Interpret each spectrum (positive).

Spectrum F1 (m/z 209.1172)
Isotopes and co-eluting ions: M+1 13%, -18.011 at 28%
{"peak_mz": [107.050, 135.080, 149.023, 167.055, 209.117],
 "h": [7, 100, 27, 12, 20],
 "annotation": ["C7H7O+ (loss of C5H10O2)", "C9H11O+ (loss of C3H6O2)", "", "", "C12H17O3+ (precursor)"]}
Which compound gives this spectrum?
Composition C12H17O3+; not identified further. May be an in-source fragment. tR 274 s.

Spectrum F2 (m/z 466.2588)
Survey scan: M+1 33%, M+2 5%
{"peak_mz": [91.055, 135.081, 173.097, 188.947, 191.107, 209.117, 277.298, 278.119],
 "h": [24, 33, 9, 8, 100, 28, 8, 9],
 "annotation": ["C7H7+", "C9H11O+", "C12H13O+", "", "C12H15O2+", "C12H17O3+", "", "C18H16NO2+ (loss of C10H20O3)"]}
What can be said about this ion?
C28H36NO5+; most likely C28H32O5 as [M+NH4]+. No structure assigned. tR 274 s.
Candidates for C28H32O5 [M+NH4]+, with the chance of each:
- 19% CC(C)(c1ccc(OCC(O)COCc2ccccc2)cc1)c1ccc(OCC2CO2)cc1 (in silico)
- 81% not listed

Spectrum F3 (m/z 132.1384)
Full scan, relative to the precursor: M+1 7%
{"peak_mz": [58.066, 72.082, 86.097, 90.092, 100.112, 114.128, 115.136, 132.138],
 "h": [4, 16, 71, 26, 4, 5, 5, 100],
 "annotation": ["C3H8N+ (loss of C4H10O)", "C4H10N+ (loss of C3H8O)", "C5H12N+ (loss of C2H6O)", "C4H12NO+ (loss of C3H6)", "C6H14N+ (loss of CH4O)", "C7H16N+ (loss of H2O)", "", "C7H18NO+ (precursor)"]}
Which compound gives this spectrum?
Composition C7H18NO+; not identified further. Class: Organonitrogen compounds. tR 274 s.

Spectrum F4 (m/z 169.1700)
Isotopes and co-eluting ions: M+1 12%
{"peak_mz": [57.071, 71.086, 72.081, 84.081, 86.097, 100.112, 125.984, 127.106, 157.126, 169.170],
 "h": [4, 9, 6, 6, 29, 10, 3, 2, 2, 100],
 "annotation": ["C4H9+ (loss of C6H12N2)", "C5H11+ (loss of C5H10N2)", "C4H10N+ (loss of C6H11N)", "C5H10N+ (loss of C5H11N)", "C5H12N+ (loss of C5H9N)", "C6H14N+ (loss of C4H7N)", "", "", "", "C10H21N2+ (precursor)"]}
Which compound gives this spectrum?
Composition C10H21N2+; not identified further. tR 274 s.

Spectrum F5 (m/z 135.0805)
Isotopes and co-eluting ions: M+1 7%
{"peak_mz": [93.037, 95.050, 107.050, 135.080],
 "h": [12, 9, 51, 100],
 "annotation": ["", "C6H7O+ (loss of C3H4)", "C7H7O+ (loss of C2H4)", "C9H11O+ (precursor)"]}
What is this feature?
Composition C9H11O+; not identified further. tR 275 s.
Candidates, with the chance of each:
- 15% 1-phenoxypropan-2-ol, CC(O)COc1ccccc1 as [M+H-H2O]+
- 5% anol, CC=Cc1ccc(O)cc1 as [M+H]+
- 80% not listed

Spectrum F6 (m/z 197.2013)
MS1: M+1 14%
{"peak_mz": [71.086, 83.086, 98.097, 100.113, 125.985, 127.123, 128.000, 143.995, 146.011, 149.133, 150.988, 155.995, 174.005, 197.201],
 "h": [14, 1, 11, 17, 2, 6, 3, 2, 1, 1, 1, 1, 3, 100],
 "annotation": ["C5H11+ (loss of C7H14N2)", "C6H11+ (loss of C6H14N2)", "C6H12N+ (loss of C6H13N)", "C6H14N+ (loss of C6H11N)", "", "C7H15N2+ (loss of C5H10)", "", "", "", "", "", "", "", "C12H25N2+ (precursor)"]}
Annotation?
Composition C12H25N2+; not identified further. tR 275 s.

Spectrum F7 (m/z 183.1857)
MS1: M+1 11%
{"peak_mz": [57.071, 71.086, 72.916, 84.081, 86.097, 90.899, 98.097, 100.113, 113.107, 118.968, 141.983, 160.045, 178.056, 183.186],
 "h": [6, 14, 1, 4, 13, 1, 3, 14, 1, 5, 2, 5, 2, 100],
 "annotation": ["C4H9+ (loss of C7H14N2)", "C5H11+ (loss of C6H12N2)", "", "C5H10N+ (loss of C6H13N)", "C5H12N+ (loss of C6H11N)", "", "C6H12N+ (loss of C5H11N)", "C6H14N+ (loss of C5H9N)", "C6H13N2+ (loss of C5H10)", "", "", "", "", "C11H23N2+ (precursor)"]}
Which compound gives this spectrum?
Composition C11H23N2+; not identified further. tR 278 s.

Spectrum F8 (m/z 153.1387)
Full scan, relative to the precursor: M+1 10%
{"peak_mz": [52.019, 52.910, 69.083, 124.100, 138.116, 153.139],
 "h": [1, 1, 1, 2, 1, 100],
 "annotation": ["C3H2N+ (loss of C6H15N)", "", "", "", "", "C9H17N2+ (precursor)"]}
Best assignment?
Composition C9H17N2+; not identified further. tR 278 s.

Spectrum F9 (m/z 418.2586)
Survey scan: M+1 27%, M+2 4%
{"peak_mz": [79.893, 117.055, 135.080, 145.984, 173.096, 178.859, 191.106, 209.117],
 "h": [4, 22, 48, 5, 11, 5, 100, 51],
 "annotation": ["", "C5H9O3+", "C9H11O+", "", "C12H13O+", "", "C12H15O2+", "C12H17O3+"]}
Annotation?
C24H36NO5+; most likely C24H32O5 as [M+NH4]+. No structure assigned. Class: Benzene and substituted derivatives. tR 282 s.
Candidates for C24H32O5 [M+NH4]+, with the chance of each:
- 27% CCCOCC(O)COc1ccc(C(C)(C)c2ccc(OCC3CO3)cc2)cc1
- 16% CC(C)OCC(O)COc1ccc(C(C)(C)c2ccc(OCC3CO3)cc2)cc1 (in silico)
- 57% not listed

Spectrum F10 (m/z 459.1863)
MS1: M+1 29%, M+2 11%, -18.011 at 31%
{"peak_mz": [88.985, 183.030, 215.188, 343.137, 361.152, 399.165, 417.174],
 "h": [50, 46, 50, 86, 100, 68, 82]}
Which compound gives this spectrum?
No confident match or formula. tR 282 s.

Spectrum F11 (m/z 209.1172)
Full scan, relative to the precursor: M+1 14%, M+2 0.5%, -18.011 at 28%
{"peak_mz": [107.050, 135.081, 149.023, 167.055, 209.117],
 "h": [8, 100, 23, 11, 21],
 "annotation": ["C7H7O+ (loss of C5H10O2)", "C9H11O+ (loss of C3H6O2)", "", "", "C12H17O3+ (precursor)"]}
Annotation?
Composition C12H17O3+; not identified further. May be an in-source fragment. tR 283 s.

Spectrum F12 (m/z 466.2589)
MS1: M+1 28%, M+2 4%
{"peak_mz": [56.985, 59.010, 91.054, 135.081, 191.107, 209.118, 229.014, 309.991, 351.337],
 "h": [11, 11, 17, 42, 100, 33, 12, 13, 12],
 "annotation": ["", "", "C7H7+", "C9H11O+", "C12H15O2+", "C12H17O3+", "", "", ""]}
What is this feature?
C28H36NO5+; most likely C28H32O5 as [M+NH4]+. No structure assigned. Class: Benzene and substituted derivatives. tR 283 s.
Candidates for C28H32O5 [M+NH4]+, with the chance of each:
- 19% CC(C)(c1ccc(OCC(O)COCc2ccccc2)cc1)c1ccc(OCC2CO2)cc1 (in silico)
- 81% not listed

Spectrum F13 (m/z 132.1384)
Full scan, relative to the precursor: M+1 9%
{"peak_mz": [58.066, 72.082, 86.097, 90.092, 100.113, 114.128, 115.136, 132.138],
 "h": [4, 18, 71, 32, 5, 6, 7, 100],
 "annotation": ["C3H8N+ (loss of C4H10O)", "C4H10N+ (loss of C3H8O)", "C5H12N+ (loss of C2H6O)", "C4H12NO+ (loss of C3H6)", "C6H14N+ (loss of CH4O)", "C7H16N+ (loss of H2O)", "", "C7H18NO+ (precursor)"]}
Identity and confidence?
Composition C7H18NO+; not identified further. Class: Organonitrogen compounds. tR 283 s.

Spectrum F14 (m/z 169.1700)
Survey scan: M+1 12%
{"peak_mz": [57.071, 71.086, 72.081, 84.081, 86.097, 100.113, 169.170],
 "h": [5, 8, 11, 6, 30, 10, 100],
 "annotation": ["C4H9+ (loss of C6H12N2)", "C5H11+ (loss of C5H10N2)", "C4H10N+ (loss of C6H11N)", "C5H10N+ (loss of C5H11N)", "C5H12N+ (loss of C5H9N)", "C6H14N+ (loss of C4H7N)", "C10H21N2+ (precursor)"]}
Identity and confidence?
Composition C10H21N2+; not identified further. tR 284 s.

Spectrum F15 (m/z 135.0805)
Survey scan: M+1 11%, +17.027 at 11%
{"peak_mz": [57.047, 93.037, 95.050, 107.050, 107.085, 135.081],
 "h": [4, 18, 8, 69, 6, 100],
 "annotation": ["", "", "C6H7O+ (loss of C3H4)", "C7H7O+ (loss of C2H4)", "C8H11+ (loss of CO)", "C9H11O+ (precursor)"]}
What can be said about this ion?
Composition C9H11O+; not identified further. tR 284 s.
Candidates, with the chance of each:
- 15% 1-phenoxypropan-2-ol, CC(O)COc1ccccc1 as [M+H-H2O]+
- 5% anol, CC=Cc1ccc(O)cc1 as [M+H]+
- 80% not listed

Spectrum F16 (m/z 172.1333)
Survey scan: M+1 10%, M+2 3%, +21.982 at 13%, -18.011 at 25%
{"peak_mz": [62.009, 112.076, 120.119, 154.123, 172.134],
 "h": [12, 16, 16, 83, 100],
 "annotation": ["", "C6H10NO+ (loss of C3H8O)", "", "C9H16NO+ (loss of H2O)", "C9H18NO2+ (precursor)"]}
Which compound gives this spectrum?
Composition C9H18NO2+; not identified further. tR 284 s.

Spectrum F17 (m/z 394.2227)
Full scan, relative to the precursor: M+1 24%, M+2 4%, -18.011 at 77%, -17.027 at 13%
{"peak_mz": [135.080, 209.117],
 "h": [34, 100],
 "annotation": ["C9H11O+", "C12H17O3+ (piece *C(C)(C)c1ccc(OCC(O)CO)cc1)"]}
Annotation?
Best structure, with high confidence: Bisphenol A bis(2,3-dihydroxypropyl) ether, CC(C)(c1ccc(OCC(O)CO)cc1)c1ccc(OCC(O)CO)cc1 (C21H28O6, [M+NH4]+). Class: Benzene and substituted derivatives. tR 286 s.
Candidates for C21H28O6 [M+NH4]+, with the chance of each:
- 90% Bisphenol A bis(2,3-dihydroxypropyl) ether, CC(C)(c1ccc(OCC(O)CO)cc1)c1ccc(OCC(O)CO)cc1
- 10% not listed

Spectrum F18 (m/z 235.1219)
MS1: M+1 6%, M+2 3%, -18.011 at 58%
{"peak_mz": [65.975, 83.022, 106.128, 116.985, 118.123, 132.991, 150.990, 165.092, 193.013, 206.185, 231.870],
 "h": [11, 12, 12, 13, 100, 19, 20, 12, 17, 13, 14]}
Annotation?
Not annotated. tR 286 s.

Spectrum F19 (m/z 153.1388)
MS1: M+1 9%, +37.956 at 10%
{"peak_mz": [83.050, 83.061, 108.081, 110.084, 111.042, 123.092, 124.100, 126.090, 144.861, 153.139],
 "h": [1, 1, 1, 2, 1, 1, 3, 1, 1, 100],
 "annotation": ["", "C4H7N2+ (loss of C5H10)", "C7H10N+ (loss of C2H7N)", "", "", "C7H11N2+ (loss of C2H6)", "", "", "", "C9H17N2+ (precursor)"]}
Annotation?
Composition C9H17N2+; not identified further. tR 287 s.

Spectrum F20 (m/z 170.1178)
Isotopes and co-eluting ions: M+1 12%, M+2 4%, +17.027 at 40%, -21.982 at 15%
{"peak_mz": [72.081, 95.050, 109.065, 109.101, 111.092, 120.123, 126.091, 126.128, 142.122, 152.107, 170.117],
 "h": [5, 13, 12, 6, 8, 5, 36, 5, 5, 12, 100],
 "annotation": ["C4H10N+ (loss of C5H6O2)", "C6H7O+ (loss of C3H9NO)", "C7H9O+ (loss of C2H7NO)", "C8H13+ (loss of CH3NO2)", "", "", "C7H12NO+ (loss of C2H4O)", "C8H16N+ (loss of CO2)", "", "C9H14NO+ (loss of H2O)", "C9H16NO2+ (precursor)"]}
What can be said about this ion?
Composition C9H16NO2+; not identified further. tR 289 s.

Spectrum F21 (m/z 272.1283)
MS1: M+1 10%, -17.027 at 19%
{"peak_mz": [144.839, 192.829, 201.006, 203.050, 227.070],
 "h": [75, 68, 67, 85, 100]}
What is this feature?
No annotation. tR 289 s.

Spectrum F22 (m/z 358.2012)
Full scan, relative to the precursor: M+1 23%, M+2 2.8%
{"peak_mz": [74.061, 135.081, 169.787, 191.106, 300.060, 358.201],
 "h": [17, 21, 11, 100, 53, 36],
 "annotation": ["C3H8NO+", "C9H11O+", "", "C12H15O2+ (loss of C9H13NO2)", "", "C21H28NO4+ (precursor)"]}
What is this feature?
Composition C21H28NO4+; not identified further. tR 292 s.

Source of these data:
Organism or sample type: Homo sapiens
Instrument: Thermo Scientific Q Exactive Orbitrap
Study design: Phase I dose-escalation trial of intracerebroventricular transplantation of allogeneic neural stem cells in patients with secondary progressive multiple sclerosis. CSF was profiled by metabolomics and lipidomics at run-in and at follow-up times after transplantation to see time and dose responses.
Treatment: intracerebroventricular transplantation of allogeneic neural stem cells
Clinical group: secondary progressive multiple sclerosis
Time: 6 months after transplantation
Material: cerebrospinal fluid
Method: lipidomics positive mode
Study: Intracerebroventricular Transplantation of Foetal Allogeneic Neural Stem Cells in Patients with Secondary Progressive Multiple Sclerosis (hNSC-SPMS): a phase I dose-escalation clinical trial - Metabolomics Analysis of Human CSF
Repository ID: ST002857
